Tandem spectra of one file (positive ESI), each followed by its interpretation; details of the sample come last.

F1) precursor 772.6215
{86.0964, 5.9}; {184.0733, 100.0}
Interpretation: ether phosphatidylcholine; PC O-36:2; C44H86NO7P; [M+H]+.
Peak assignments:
184.0733 C5H15NO4P+
86.0964 C5H12N+

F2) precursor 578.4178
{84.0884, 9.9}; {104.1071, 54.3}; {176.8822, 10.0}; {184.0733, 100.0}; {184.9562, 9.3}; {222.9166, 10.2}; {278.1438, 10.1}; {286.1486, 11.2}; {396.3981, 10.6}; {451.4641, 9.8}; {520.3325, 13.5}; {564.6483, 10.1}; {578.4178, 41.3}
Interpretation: Fragments are those of a lysophosphatidylcholine. Mass fits LPC 22:1, C30H60NO7P, as [M+H]+.
Peak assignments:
578.4178 C30H61NO7P+ precursor
184.0733 C5H15NO4P+
104.1071 C5H14NO+

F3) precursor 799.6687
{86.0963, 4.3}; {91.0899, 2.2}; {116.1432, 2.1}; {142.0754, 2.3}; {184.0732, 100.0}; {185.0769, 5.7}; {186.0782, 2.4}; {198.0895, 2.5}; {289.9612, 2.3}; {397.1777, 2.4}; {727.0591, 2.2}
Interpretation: Level 3: SM 41:2;O2 | C46H91N2O6P | [M+H]+. Only the total of carbons and double bonds is known.
Peak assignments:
184.0732 C5H15NO4P+
86.0963 C5H12N+
